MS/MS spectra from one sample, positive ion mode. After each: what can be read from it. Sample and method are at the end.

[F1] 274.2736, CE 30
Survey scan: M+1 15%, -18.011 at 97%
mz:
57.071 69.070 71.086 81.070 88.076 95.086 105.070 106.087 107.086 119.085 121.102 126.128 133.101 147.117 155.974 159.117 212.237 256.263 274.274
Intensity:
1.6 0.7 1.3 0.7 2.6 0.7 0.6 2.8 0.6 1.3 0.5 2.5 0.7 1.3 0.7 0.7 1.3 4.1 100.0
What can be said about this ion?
The ion is C16H36NO2+. Class: Fatty Acyls. Observed at 773 s.
Fragment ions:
- 274.274 C16H36NO2+ precursor
- 256.263 C16H34NO+ (H2O lost)
- 212.237 C14H30N+ (C2H6O2 lost)
- 121.102 C9H13+
- 107.086 C8H11+
- 95.086 C7H11+
- 81.070 C6H9+
- 71.086 C5H11+
- 69.070 C5H9+
- 57.071 C4H9+

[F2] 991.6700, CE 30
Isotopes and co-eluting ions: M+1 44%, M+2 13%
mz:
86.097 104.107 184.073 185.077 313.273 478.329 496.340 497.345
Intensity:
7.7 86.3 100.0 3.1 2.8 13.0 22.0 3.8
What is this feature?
The ion is C48H101N2O14P2+. Class: Glycerophospholipids. Observed at 778 s.
Fragment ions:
- 496.340 C24H51NO7P+
- 478.329 C24H49NO6P+
- 184.073 C5H15NO4P+
- 104.107 C5H14NO+
- 86.097 C5H12N+

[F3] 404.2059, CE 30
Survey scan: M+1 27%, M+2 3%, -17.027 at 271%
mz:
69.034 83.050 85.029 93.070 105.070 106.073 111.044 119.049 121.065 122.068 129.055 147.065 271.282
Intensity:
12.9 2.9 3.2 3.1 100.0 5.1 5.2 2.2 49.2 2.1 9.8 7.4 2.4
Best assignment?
C22H30NO6+; most likely C22H26O6 as [M+NH4]+. No structure assigned. Observed at 782 s.
Structure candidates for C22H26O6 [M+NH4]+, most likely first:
- Cc1ccc(C2OC3COC(c4ccc(C)cc4)OC3C(C(O)CO)O2)cc1 (0.47)
- Cc1ccc(C2OCC(C(O)C(O)C3COC(c4ccc(C)cc4)O3)O2)cc1 (0.09)
- Cc1ccccc1C1OC2COC(c3ccccc3C)OC2C(C(O)CO)O1 (0.04)
- Cc1ccc(C2OCC(C3OC(c4ccc(C)cc4)OC3C(O)CO)O2)cc1 (0.03)
- something else (0.37)
Fragment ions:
- 147.065 C6H11O4+
- 129.055 C6H9O3+
- 121.065 C8H9O+
- 111.044 C6H7O2+
- 105.070 C8H9+
- 69.034 C4H5O+

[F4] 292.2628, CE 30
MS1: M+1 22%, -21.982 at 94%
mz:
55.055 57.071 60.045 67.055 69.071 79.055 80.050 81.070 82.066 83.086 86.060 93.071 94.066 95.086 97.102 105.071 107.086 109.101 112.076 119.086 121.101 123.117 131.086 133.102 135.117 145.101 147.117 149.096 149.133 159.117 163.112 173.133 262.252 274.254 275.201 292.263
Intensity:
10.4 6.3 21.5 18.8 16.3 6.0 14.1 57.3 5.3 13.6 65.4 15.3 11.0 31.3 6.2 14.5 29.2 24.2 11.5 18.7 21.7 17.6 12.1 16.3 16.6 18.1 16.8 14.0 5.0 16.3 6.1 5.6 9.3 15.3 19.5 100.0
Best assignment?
The ion is C19H34NO+. Observed at 773 s.
Fragment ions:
- 292.263 C19H34NO+ precursor
- 274.254 C19H32N+ (H2O lost)
- 163.112 C11H15O+
- 159.117 C12H15+
- 149.133 C11H17+
- 149.096 C10H13O+
- 147.117 C11H15+
- 145.101 C11H13+
- 135.117 C10H15+
- 133.102 C10H13+
- 131.086 C10H11+
- 123.117 C9H15+
- 121.101 C9H13+
- 119.086 C9H11+
- 112.076 C6H10NO+
- 109.101 C8H13+
- 107.086 C8H11+
- 105.071 C8H9+
- 97.102 C7H13+
- 95.086 C7H11+
- 94.066 C6H8N+
- 93.071 C7H9+
- 86.060 C4H8NO+
- 83.086 C6H11+
- 82.066 C5H8N+
- 81.070 C6H9+
- 80.050 C5H6N+
- 79.055 C6H7+
- 69.071 C5H9+
- 67.055 C5H7+
- 60.045 C2H6NO+
- 57.071 C4H9+
- 55.055 C4H7+

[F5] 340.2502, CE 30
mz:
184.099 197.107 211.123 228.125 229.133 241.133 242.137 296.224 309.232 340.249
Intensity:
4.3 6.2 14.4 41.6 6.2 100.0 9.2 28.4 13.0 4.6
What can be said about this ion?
Not annotated. Observed at 775 s.

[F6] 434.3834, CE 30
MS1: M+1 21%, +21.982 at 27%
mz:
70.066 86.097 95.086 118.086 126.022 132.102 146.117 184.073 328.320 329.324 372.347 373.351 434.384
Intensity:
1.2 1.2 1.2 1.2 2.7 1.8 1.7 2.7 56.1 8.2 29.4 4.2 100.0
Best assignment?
C24H52NO5+; most likely C24H51NO5 as [M+H]+. No structure assigned. Observed at 777 s.
Structure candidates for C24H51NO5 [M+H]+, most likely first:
- CCCCCCCCCCCCCCN(CCOCCO)CCOCCOCCO (in silico) (0.21)
- something else (0.79)
Fragment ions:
- 434.384 C24H52NO5+ precursor
- 372.347 C22H46NO3+ (C2H6O2 lost)
- 328.320 C20H42NO2+

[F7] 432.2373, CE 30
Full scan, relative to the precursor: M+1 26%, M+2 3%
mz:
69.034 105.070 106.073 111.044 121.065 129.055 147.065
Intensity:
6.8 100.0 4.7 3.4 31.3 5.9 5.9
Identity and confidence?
The ion is C24H34NO6+. Observed at 782 s.
Fragment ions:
- 147.065 C6H11O4+
- 129.055 C6H9O3+
- 121.065 C8H9O+
- 105.070 C8H9+
- 69.034 C4H5O+

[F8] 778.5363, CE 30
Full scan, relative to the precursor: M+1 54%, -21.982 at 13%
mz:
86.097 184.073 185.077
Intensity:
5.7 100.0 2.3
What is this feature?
[M+H]+ of PC 36:6, C44H76NO8P (rule-based lipid annotation). Observed at 783 s.
Fragment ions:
- 184.073 C5H15NO4P+
- 86.097 C5H12N+

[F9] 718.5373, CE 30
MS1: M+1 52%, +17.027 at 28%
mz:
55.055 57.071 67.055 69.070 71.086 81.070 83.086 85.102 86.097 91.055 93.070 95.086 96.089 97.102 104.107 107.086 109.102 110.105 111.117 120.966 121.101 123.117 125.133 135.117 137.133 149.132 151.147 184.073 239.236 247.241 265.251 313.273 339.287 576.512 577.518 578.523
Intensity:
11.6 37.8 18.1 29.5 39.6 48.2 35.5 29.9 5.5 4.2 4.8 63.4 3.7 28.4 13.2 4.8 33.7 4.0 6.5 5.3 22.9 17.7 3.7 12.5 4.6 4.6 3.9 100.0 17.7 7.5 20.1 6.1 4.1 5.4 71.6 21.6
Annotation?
The ion is C39H77NO8P+. Observed at 779 s.
Fragment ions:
- 576.512 C33H71NO4P+
- 313.273 C19H37O3+
- 184.073 C5H15NO4P+
- 149.132 C11H17+
- 137.133 C10H17+
- 135.117 C10H15+
- 123.117 C9H15+
- 121.101 C9H13+
- 111.117 C8H15+
- 109.102 C8H13+
- 107.086 C8H11+
- 104.107 C5H14NO+
- 97.102 C7H13+
- 95.086 C7H11+
- 93.070 C7H9+
- 91.055 C7H7+
- 86.097 C5H12N+
- 85.102 C6H13+
- 83.086 C6H11+
- 81.070 C6H9+
- 71.086 C5H11+
- 69.070 C5H9+
- 67.055 C5H7+
- 57.071 C4H9+
- 55.055 C4H7+

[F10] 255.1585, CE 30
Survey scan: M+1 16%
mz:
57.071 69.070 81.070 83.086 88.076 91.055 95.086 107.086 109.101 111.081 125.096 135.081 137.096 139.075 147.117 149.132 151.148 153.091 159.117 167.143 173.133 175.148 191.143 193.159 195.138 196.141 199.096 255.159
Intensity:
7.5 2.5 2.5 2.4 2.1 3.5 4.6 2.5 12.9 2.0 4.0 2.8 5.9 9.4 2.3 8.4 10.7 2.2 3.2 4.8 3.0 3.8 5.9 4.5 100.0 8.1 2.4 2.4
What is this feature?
C14H23O4+; most likely C14H22O4 as [M+H]+. No structure assigned. Observed at 775 s.
Fragment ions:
- 255.159 C14H23O4+ precursor
- 195.138 C12H19O2+ (C2H4O2 lost)
- 193.159 C13H21O+ (CH2O3 lost)
- 191.143 C13H19O+ (CH2O2 + H2O lost)
- 167.143 C11H19O+ (C3H4O3 lost)
- 151.148 C11H19+
- 149.132 C11H17+
- 139.075 C8H11O2+
- 137.096 C9H13O+
- 125.096 C8H13O+
- 109.101 C8H13+
- 95.086 C7H11+
- 57.071 C4H9+

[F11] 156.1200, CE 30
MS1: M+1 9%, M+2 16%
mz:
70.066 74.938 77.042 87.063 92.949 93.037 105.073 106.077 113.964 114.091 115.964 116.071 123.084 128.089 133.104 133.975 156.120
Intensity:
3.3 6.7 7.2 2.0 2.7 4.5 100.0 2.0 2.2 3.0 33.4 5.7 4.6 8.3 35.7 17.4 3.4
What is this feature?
No confident match or formula. Observed at 778 s.

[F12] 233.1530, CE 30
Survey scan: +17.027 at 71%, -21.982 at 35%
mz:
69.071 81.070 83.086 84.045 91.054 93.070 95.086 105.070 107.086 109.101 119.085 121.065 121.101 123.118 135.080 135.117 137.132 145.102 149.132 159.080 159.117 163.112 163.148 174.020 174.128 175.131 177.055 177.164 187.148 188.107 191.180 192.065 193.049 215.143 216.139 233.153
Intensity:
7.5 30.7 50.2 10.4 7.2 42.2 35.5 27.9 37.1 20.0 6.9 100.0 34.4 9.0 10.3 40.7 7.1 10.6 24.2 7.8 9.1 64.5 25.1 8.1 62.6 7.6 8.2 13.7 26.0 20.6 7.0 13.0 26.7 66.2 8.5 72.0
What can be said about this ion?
The ion is C15H21O2+. Observed at 775 s.
Fragment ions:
- 233.153 C15H21O2+ precursor
- 215.143 C15H19O+ (H2O lost)
- 187.148 C14H19+ (CH2O2 lost)
- 177.164 C13H21+ (C2O2 lost)
- 163.148 C12H19+ (C3H2O2 lost)
- 163.112 C11H15O+ (C4H6O lost)
- 159.117 C12H15+ (C3H6O2 lost)
- 159.080 C11H11O+ (C4H10O lost)
- 149.132 C11H17+ (C4H4O2 lost)
- 145.102 C11H13+ (C4H8O2 lost)
- 135.117 C10H15+ (C5H6O2 lost)
- 135.080 C9H11O+ (C6H10O lost)
- 123.118 C9H15+
- 121.101 C9H13+
- 121.065 C8H9O+
- 119.085 C9H11+
- 109.101 C8H13+
- 107.086 C8H11+
- 105.070 C8H9+
- 95.086 C7H11+
- 93.070 C7H9+
- 91.054 C7H7+
- 83.086 C6H11+
- 81.070 C6H9+
- 69.071 C5H9+

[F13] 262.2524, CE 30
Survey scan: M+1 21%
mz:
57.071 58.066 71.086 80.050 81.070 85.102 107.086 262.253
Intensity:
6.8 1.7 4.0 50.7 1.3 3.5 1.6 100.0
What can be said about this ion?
The ion is C18H32N+. Observed at 777 s.
Fragment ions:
- 262.253 C18H32N+ precursor
- 85.102 C6H13+
- 80.050 C5H6N+
- 71.086 C5H11+
- 57.071 C4H9+

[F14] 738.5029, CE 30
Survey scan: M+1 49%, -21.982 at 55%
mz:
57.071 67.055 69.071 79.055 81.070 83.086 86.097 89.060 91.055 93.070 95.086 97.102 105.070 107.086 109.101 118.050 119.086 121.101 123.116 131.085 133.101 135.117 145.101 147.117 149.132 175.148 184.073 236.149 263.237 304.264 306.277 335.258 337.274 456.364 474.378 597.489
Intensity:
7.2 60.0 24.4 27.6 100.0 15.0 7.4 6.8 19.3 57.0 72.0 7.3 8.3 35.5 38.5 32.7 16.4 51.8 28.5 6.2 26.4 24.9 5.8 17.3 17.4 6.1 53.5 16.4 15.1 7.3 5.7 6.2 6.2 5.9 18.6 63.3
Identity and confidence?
The ion is C41H73NO8P+. Observed at 784 s.
Fragment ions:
- 597.489 C39H65O4+
- 337.274 C21H37O3+
- 335.258 C21H35O3+
- 304.264 C20H34NO+
- 263.237 C18H31O+
- 236.149 C10H22NO5+
- 184.073 C5H15NO4P+
- 175.148 C13H19+
- 149.132 C11H17+
- 147.117 C11H15+
- 145.101 C11H13+
- 135.117 C10H15+
- 133.101 C10H13+
- 131.085 C10H11+
- 123.116 C9H15+
- 121.101 C9H13+
- 119.086 C9H11+
- 118.050 C4H8NO3+
- 109.101 C8H13+
- 107.086 C8H11+
- 105.070 C8H9+
- 97.102 C7H13+
- 95.086 C7H11+
- 93.070 C7H9+
- 91.055 C7H7+
- 86.097 C5H12N+
- 83.086 C6H11+
- 81.070 C6H9+
- 79.055 C6H7+
- 69.071 C5H9+
- 67.055 C5H7+
- 57.071 C4H9+

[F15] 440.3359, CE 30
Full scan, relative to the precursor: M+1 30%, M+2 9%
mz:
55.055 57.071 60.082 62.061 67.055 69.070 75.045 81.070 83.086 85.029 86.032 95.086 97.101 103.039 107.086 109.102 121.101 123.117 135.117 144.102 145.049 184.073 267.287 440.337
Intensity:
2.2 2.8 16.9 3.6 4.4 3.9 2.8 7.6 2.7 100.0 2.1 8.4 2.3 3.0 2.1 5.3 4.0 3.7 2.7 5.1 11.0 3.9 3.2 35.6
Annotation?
Level 3: CAR 18:2;O | C25H45NO5 | [M+H]+. Observed at 779 s.
Fragment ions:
- 440.337 C25H46NO5+ precursor
- 145.049 C6H9O4+
- 144.102 C7H14NO2+
- 121.101 C9H13+
- 109.102 C8H13+
- 95.086 C7H11+
- 85.029 C4H5O2+
- 81.070 C6H9+
- 67.055 C5H7+
- 60.082 C3H10N+

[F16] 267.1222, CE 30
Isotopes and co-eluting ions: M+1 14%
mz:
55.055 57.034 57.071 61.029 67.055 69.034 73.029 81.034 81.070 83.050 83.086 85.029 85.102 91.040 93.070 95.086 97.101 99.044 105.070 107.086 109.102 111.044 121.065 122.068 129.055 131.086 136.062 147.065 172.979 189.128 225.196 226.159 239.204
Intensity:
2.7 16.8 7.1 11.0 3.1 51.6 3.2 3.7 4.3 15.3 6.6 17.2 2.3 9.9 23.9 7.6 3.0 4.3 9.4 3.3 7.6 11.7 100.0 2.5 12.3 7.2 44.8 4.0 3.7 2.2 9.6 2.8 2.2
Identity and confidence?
The ion is C14H19O5+. Observed at 782 s.
Structure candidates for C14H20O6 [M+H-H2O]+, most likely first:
- Cc1ccc(C2OC(CO)C(O)C(C(O)CO)O2)cc1 (0.06)
- Cc1ccc(C2OCC(O)C(C(O)C(O)CO)O2)cc1 (0.06)
- something else (0.88)
Fragment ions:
- 131.086 C10H11+
- 129.055 C6H9O3+
- 121.065 C8H9O+
- 111.044 C6H7O2+
- 109.102 C8H13+
- 105.070 C8H9+
- 99.044 C5H7O2+
- 95.086 C7H11+
- 93.070 C7H9+
- 91.040 C3H7O3+
- 85.029 C4H5O2+
- 83.086 C6H11+
- 83.050 C5H7O+
- 81.070 C6H9+
- 69.034 C4H5O+
- 61.029 C2H5O2+
- 57.071 C4H9+
- 57.034 C3H5O+

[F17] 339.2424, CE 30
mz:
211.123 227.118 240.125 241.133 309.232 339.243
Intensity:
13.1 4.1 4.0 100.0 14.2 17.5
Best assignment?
The ion is C22H31N2O+. Observed at 785 s.
Fragment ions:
- 339.243 C22H31N2O+ precursor
- 241.133 C15H17N2O+ (C7H14 lost)
- 227.118 C14H15N2O+
- 211.123 C14H15N2+

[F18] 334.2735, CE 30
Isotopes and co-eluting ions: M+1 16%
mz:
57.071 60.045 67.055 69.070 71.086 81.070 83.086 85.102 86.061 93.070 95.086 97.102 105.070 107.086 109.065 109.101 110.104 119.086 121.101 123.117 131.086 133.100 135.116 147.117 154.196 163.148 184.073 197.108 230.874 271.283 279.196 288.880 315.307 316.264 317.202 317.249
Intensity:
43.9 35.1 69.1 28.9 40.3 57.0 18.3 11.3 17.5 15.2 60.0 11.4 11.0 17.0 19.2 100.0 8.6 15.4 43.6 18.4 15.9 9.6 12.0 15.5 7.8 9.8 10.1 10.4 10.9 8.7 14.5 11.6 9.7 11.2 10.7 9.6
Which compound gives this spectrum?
The ion is C21H36NO2+. Observed at 774 s.
Fragment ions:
- 316.264 C21H34NO+ (H2O lost)
- 163.148 C12H19+
- 147.117 C11H15+
- 135.116 C10H15+
- 131.086 C10H11+
- 123.117 C9H15+
- 121.101 C9H13+
- 119.086 C9H11+
- 109.101 C8H13+
- 109.065 C7H9O+
- 107.086 C8H11+
- 105.070 C8H9+
- 97.102 C7H13+
- 95.086 C7H11+
- 93.070 C7H9+
- 85.102 C6H13+
- 83.086 C6H11+
- 81.070 C6H9+
- 71.086 C5H11+
- 69.070 C5H9+
- 67.055 C5H7+
- 57.071 C4H9+

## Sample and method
Organism or sample type: Mus musculus
MS platform: Thermo Q Exactive Orbitrap
Time: day 21 after surgery
Material: kidney
Method: positive mode
Treatment: sham surgery
Strain: C57BL/6
Data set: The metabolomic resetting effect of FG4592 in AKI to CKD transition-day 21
